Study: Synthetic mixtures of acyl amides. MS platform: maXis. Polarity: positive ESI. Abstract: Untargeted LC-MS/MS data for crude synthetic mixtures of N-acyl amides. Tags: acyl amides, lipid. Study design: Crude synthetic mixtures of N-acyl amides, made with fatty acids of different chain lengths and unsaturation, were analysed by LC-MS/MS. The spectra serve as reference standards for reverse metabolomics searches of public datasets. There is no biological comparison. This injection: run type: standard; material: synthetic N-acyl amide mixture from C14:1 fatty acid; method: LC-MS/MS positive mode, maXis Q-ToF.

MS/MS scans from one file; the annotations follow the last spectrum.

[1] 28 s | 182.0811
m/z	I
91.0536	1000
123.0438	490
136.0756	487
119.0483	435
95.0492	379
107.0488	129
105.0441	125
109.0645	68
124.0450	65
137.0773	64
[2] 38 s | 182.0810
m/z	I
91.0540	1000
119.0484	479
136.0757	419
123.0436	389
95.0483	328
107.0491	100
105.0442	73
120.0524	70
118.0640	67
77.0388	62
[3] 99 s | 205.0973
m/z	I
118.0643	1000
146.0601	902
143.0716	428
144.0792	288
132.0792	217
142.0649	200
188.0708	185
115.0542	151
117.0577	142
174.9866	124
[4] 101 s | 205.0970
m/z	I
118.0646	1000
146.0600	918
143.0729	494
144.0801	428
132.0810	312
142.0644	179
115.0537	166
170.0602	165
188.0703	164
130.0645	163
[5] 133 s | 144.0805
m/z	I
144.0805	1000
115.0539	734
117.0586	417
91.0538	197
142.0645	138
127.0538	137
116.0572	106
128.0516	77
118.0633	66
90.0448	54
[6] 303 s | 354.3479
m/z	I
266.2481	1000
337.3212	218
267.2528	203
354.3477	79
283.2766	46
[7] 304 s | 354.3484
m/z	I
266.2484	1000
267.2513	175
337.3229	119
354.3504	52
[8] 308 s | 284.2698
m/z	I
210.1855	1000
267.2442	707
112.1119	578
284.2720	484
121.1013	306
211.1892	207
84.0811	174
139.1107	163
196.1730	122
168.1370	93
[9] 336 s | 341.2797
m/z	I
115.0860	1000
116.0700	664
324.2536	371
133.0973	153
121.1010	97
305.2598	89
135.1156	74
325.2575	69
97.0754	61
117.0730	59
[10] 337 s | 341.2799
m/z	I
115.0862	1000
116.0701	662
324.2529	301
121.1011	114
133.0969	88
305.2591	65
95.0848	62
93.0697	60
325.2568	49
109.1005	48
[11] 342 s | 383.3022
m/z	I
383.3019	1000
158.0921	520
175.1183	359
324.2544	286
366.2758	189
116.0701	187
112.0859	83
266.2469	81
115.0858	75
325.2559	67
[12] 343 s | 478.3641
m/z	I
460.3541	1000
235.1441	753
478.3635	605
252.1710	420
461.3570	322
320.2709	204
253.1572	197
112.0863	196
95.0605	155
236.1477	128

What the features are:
1 (182.0811): [M+H]+, C9H11NO3, NC(Cc1ccc(O)cc1)C(=O)O, Tyrosine [level 2] A positional isomer or stereoisomer could give the same spectrum. (Organic acids and derivatives / Carboxylic acids and derivatives).
Peaks:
- m/z 136.0756 C8H10NO+ tyrosine immonium
- m/z 119.0483 C8H7O+ (loss of CH5NO2)
- m/z 107.0488 C7H7O+ hydroxybenzyl
- m/z 95.0492 C6H7O+ (piece *c1ccc(O)cc1)
- m/z 91.0536 C7H7+ benzyl/tropylium
2 (182.0810): Putatively Tyrosine (C9H11NO3, [M+H]+): NC(Cc1ccc(O)cc1)C(=O)O Isomers are not excluded. (Organic acids and derivatives > Carboxylic acids and derivatives).
Peaks:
- m/z 136.0757 C8H10NO+ tyrosine immonium
- m/z 119.0484 C8H7O+ (loss of CH5NO2)
- m/z 107.0491 C7H7O+ hydroxybenzyl
- m/z 95.0483 C6H7O+ (piece *c1ccc(O)cc1)
- m/z 91.0540 C7H7+ benzyl/tropylium
- m/z 77.0388 C6H5+ phenyl
3 (205.0973): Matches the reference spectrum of Tryptophan. Formula C11H12N2O2, ion [M+H]+, structure NC(Cc1c[nH]c2ccccc12)C(=O)O. Stereochemistry is not determined. Class: Indoles and derivatives.
Peaks:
- m/z 188.0708 C11H10NO2+ (loss of NH3)
- m/z 146.0601 C9H8NO+ (loss of C2H5NO)
- m/z 143.0716 C10H9N+•
- m/z 142.0649 C10H8N+ (loss of CH5NO2)
- m/z 118.0643 C8H8N+ (piece *c1c[nH]c2ccccc12)
- m/z 117.0577 C8H7N+•
- m/z 115.0542 C9H7+ (loss of C2H6N2O2)
4 (205.0970): [M+H]+ of Tryptophan (C11H12N2O2); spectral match. NC(Cc1c[nH]c2ccccc12)C(=O)O Isomers are not excluded. Class: Organoheterocyclic compounds / Indoles and derivatives.
Peaks:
- m/z 188.0703 C11H10NO2+ (loss of NH3)
- m/z 170.0602 C11H8NO+ (loss of H2O + NH3)
- m/z 146.0600 C9H8NO+ (loss of C2H5NO)
- m/z 144.0801 C10H10N+ (loss of CH3NO2)
- m/z 143.0729 C10H9N+•
- m/z 142.0644 C10H8N+ (loss of CH5NO2)
- m/z 132.0810 C9H10N+ (piece *Cc1c[nH]c2ccccc12)
- m/z 130.0645 C9H8N+ indolylmethyl (quinolinium)
- m/z 118.0646 C8H8N+ (piece *c1c[nH]c2ccccc12)
- m/z 115.0537 C9H7+ (loss of C2H6N2O2)
5 (144.0805): Composition C10H10N+; not identified further. Likely class: Indoles and derivatives.
Peaks:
- m/z 144.0805 C10H10N+ (precursor)
- m/z 127.0538 C10H7+ (loss of NH3)
- m/z 115.0539 C9H7+ (loss of CH3N)
- m/z 91.0538 C7H7+ (loss of C3H3N)
6 (354.3479): Likely formula C21H43N3O ([M+H]+, ion C21H44N3O+). Likely class: Carboximidic acids and derivatives.
Peaks:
- m/z 354.3477 C21H44N3O+ (precursor)
- m/z 337.3212 C21H41N2O+ (loss of NH3)
- m/z 266.2481 C17H32NO+ (loss of C4H12N2)
7 (354.3484): Likely formula C21H43N3O ([M+H]+, ion C21H44N3O+). Likely class: Carboximidic acids and derivatives.
Peaks:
- m/z 354.3504 C21H44N3O+ (precursor)
- m/z 266.2484 C17H32NO+ (loss of C4H12N2)
8 (284.2698): Likely formula C16H33N3O ([M+H]+, ion C16H34N3O+). Likely class: Carboximidic acids and derivatives.
Peaks:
- m/z 284.2720 C16H34N3O+ (precursor)
- m/z 210.1855 C13H24NO+ (loss of C3H10N2)
- m/z 168.1370 C10H18NO+
- m/z 139.1107 C9H15O+
- m/z 121.1013 C9H13+
- m/z 112.1119 C7H14N+
- m/z 84.0811 C5H10N+
9 (341.2797): Likely formula C19H36N2O3 ([M+H]+, ion C19H37N2O3+). Likely class: Carboxylic acids and derivatives.
Peaks:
- m/z 324.2536 C19H34NO3+ (loss of NH3)
- m/z 135.1156 C10H15+
- m/z 133.0973 C5H13N2O2+
- m/z 121.1010 C9H13+
- m/z 116.0700 C5H10NO2+
- m/z 115.0860 C5H11N2O+
- m/z 97.0754 C5H9N2+
10 (341.2799): Likely formula C19H36N2O3 ([M+H]+, ion C19H37N2O3+). Likely class: Carboxylic acids and derivatives.
Peaks:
- m/z 324.2529 C19H34NO3+ (loss of NH3)
- m/z 305.2591 C19H33N2O+ (loss of 2 H2O)
- m/z 133.0969 C5H13N2O2+
- m/z 121.1011 C9H13+
- m/z 116.0701 C5H10NO2+
- m/z 115.0862 C5H11N2O+
- m/z 109.1005 C8H13+
- m/z 95.0848 C7H11+
- m/z 93.0697 C7H9+
11 (383.3022): Composition C20H39N4O3+; not identified further. Likely class: Carboxylic acids and derivatives.
Peaks:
- m/z 383.3019 C20H39N4O3+ (precursor)
- m/z 366.2758 C20H36N3O3+ (loss of NH3)
- m/z 266.2469 C17H32NO+
- m/z 175.1183 C6H15N4O2+
- m/z 158.0921 C6H12N3O2+
- m/z 116.0701 C5H10NO2+
- m/z 115.0858 C5H11N2O+
- m/z 112.0859 C5H10N3+
12 (478.3641): Formula C27H47N3O4 ([M+H]+), rings plus double bonds: 6. No structure assigned.
Peaks:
- m/z 478.3635 C27H48N3O4+ (precursor)
- m/z 460.3541 C27H46N3O3+ (loss of H2O)
- m/z 320.2709 C21H36O2+•
- m/z 253.1572 C18H21O+
- m/z 235.1441 C13H19N2O2+
- m/z 112.0863 C5H10N3+
- m/z 95.0605 C5H7N2+
